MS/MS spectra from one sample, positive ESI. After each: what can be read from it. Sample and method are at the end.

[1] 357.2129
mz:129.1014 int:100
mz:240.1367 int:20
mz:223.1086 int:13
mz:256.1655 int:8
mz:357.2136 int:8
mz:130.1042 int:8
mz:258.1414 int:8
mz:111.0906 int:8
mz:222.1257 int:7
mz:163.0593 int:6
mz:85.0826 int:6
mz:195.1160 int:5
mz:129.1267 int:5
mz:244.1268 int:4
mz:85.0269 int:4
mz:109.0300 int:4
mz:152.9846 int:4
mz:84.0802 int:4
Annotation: The ion is C16H29N4O5+. Confidence 0.97. Retention time: 40 s.
Peaks:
  m/z 111.0906 C6H11N2+
  m/z 129.1014 C6H13N2O+
  m/z 129.1267 C8H17O+
  m/z 163.0593 C6H11O5+ (loss of C10H18N4)
  m/z 240.1367 C14H16N4+•
  m/z 256.1655 C12H22N3O3+ (loss of C4H7NO2)
  m/z 357.2136 C16H29N4O5+ (precursor)
Candidates, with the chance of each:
  Glu-Lys-Val, CC(C)C(NC(=O)C(CCCCN)NC(=O)C(N)CCC(=O)O)C(=O)O as [M+H-H2O]+ 0.17
  CC(C)C(NC(=O)C(CCCCN)NC(=O)C1CCC(=O)N1)C(=O)O as [M+H]+ (in silico) 0.11
  none of these 0.72

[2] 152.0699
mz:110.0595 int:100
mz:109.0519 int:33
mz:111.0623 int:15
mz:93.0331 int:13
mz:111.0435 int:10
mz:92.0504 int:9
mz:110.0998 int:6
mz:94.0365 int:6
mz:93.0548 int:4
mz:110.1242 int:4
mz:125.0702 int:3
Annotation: C8H9NO2, seen as [M+H]+; assigned to Acetaminophen, CC(=O)Nc1ccc(O)cc1. Confidence 0.95. Retention time: 41 s.
Peaks:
  m/z 93.0331 C6H5O+ (loss of C2H5NO)
  m/z 109.0519 C6H7NO+•
  m/z 110.0595 C6H8NO+ (loss of C2H2O)
  m/z 111.0435 C6H7O2+ (loss of C2H3N)
Candidates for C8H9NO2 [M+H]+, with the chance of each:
  Acetaminophen, CC(=O)Nc1ccc(O)cc1 0.95
  none of these 0.05

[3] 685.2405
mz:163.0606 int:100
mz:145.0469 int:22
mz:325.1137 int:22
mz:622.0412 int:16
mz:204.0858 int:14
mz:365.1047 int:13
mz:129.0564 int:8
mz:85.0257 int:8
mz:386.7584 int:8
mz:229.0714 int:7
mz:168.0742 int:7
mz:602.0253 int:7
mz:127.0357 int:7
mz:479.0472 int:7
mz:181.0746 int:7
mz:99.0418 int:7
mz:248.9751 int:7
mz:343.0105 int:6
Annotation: The ion is C24H45O22+. Confidence 0.97. Retention time: 49 s.
Peaks:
  m/z 163.0606 C6H11O5+
  m/z 325.1137 C12H21O10+

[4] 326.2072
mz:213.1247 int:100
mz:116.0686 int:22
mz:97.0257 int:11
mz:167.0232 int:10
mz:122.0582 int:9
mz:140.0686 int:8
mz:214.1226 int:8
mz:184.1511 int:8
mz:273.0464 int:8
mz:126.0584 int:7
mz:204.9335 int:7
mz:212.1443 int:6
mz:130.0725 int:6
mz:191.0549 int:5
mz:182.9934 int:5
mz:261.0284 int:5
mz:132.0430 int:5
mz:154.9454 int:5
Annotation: Likely formula C16H27N3O4 ([M+H]+, ion C16H28N3O4+). Confidence 0.90. Retention time: 52 s.
Peaks:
  m/z 213.1247 C13H15N3+•
  m/z 214.1226 C14H16NO+ (loss of C2H12N2O3)
Candidates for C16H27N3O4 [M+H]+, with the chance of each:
  Ile-Pro-Pro, CCC(C)C(N)C(=O)N1CCCC1C(=O)N1CCCC1C(=O)O 0.30
  Leu-Pro-Pro, CC(C)CC(N)C(=O)N1CCCC1C(=O)N1CCCC1C(=O)O 0.25
  none of these 0.45

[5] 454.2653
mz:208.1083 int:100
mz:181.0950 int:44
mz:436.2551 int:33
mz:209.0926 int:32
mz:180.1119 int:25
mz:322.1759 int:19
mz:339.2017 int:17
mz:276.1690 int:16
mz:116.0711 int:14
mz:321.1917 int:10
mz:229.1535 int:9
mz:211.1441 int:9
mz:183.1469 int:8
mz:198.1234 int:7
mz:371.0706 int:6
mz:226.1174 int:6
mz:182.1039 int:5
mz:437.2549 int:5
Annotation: Likely formula C21H35N5O6 ([M+H]+, ion C21H36N5O6+). Likely class: Polypeptides. Confidence 0.93. Retention time: 154 s.
Peaks:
  m/z 116.0711 C5H10NO2+
  m/z 180.1119 C9H14N3O+
  m/z 181.0950 C7H11N5O+•
  m/z 182.1039 C7H12N5O+
  m/z 198.1234 C9H16N3O2+
  m/z 208.1083 C10H14N3O2+
  m/z 211.1441 C11H19N2O2+
  m/z 229.1535 C11H21N2O3+
  m/z 276.1690 C15H22N3O2+ (loss of C6H14N2O4)
  m/z 321.1917 C16H25N4O3+ (loss of C5H11NO3)
  m/z 322.1759 C16H24N3O4+ (loss of C5H12N2O2)
  m/z 339.2017 C16H27N4O4+ (loss of C5H9NO2)
  m/z 436.2551 C21H34N5O5+ (loss of H2O)
Candidates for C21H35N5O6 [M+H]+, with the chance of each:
  CC(C)CC(NC(=O)C1CCCN1C(=O)C(N)CCC(N)=O)C(=O)N1CCCC1C(=O)O (in silico) 0.09
  CCC(C)C(NC(=O)C1CCCN1C(=O)C(N)CCC(N)=O)C(=O)N1CCCC1C(=O)O (in silico) 0.05
  none of these 0.86

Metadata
Source: Homo sapiens
Acquired on: maXis
Study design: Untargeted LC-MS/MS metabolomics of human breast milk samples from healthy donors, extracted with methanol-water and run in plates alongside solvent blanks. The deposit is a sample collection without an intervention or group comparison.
Sample metadata: method: positive ESI, C18 RP-UPLC, maXis Impact, 10 uL injection; extract: methanol-water (4:1); clinical group: healthy; material: breast milk
